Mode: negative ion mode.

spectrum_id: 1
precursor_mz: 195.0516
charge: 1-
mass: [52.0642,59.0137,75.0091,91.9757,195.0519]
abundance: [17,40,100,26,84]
label: [null,"C2H3O2-","C2H3O3-",null,"precursor"]
Assignment: Ion formula C6H11O7-; adduct and structure open. Retention time: 13.3 min. Energy setting: 53.

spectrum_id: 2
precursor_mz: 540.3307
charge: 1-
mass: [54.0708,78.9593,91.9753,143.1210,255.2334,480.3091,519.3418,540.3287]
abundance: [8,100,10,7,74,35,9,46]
label: [null,"O3P-",null,null,"C16H31O2-",null,null,"precursor"]
Assignment: lysophosphatidylcholine; LPC 16:0; C24H50NO7P; [M+HCOO]-. Retention time: 9.5 min. Energy setting: 53.

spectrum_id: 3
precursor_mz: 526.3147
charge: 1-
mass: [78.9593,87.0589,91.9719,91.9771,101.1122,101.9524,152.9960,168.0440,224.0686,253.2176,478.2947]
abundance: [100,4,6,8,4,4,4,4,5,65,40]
label: ["O3P-",null,null,null,null,null,null,"C4H11NO4P-",null,"C16H29O2-","C23H45NO7P-"]
Assignment: Ion formula C24H49NO9P-; adduct and structure open. Another ion of the same compound would help confirm this. Retention time: 9.3 min. Energy setting: 53.

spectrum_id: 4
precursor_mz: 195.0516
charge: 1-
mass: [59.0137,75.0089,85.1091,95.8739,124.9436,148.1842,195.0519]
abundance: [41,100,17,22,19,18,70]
label: ["C2H3O2-","C2H3O3-",null,null,null,null,"precursor"]
Assignment: Ion formula C6H11O7-; adduct and structure open. Retention time: 14.0 min. Energy setting: 53.

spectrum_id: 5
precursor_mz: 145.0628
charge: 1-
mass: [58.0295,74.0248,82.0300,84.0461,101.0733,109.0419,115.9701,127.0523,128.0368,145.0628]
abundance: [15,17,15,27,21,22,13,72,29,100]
label: ["C2H4NO-","C2H4NO2-","C4H4NO-","C4H6NO-",null,"C5H5N2O-",null,"C5H7N2O2-",null,"precursor"]
Assignment: Ion C5H9N2O3-, likely [M-H]- of C5H10N2O3; structure open. Retention time: 12.3 min. Energy setting: 53.
Chance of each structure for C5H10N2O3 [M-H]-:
Glutamine, NC(=O)CCC(N)C(=O)O: 0.16
Ala-gly, CC(N)C(=O)NCC(=O)O: 0.05
not listed: 0.79

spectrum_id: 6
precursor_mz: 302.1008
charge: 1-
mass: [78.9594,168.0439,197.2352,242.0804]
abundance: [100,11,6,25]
label: ["O3P-","C4H11NO4P-",null,"C7H17NO6P-"]
Assignment: Ion formula C9H21NO8P-; adduct and structure open. Retention time: 14.2 min. Energy setting: 53.

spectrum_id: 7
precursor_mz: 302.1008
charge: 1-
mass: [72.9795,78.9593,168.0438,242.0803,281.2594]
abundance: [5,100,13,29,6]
label: [null,"O3P-","C4H11NO4P-","C7H17NO6P-",null]
Assignment: Ion formula C9H21NO8P-; adduct and structure open. Retention time: 13.8 min. Energy setting: 53.

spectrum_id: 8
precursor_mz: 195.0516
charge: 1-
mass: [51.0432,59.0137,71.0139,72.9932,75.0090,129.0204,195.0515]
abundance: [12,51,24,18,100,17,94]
label: [null,"C2H3O2-","C3H3O2-","C2HO3-","C2H3O3-","C5H5O4-","precursor"]
Assignment: Ion formula C6H11O7-; adduct and structure open. Retention time: 12.5 min. Energy setting: 53.

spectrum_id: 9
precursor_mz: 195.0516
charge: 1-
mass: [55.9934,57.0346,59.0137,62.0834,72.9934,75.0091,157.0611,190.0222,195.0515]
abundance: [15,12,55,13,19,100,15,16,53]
label: [null,"C3H5O-","C2H3O2-",null,"C2HO3-","C2H3O3-",null,null,"precursor"]
Assignment: Ion formula C6H11O7-; adduct and structure open. Retention time: 12.9 min. Energy setting: 53.

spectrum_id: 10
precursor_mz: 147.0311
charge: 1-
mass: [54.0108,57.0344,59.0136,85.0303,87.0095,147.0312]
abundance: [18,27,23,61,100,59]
label: [null,"C3H5O-","C2H3O2-","C4H5O2-","C3H3O3-","precursor"]
Assignment: Ion formula C5H7O5-; adduct and structure open. Retention time: 10.2 min. Energy setting: 53.

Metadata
Source: Rattus norvegicus
Instrument: Thermo Q Exactive Orbitrap
Study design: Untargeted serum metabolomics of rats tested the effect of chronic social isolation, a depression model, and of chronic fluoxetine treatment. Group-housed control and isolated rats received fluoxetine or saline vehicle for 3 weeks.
This injection: treatment: fluoxetine; health: control (group housed); dose: 15 mg/kg/day; time: 3 weeks treatment; material: serum
Study: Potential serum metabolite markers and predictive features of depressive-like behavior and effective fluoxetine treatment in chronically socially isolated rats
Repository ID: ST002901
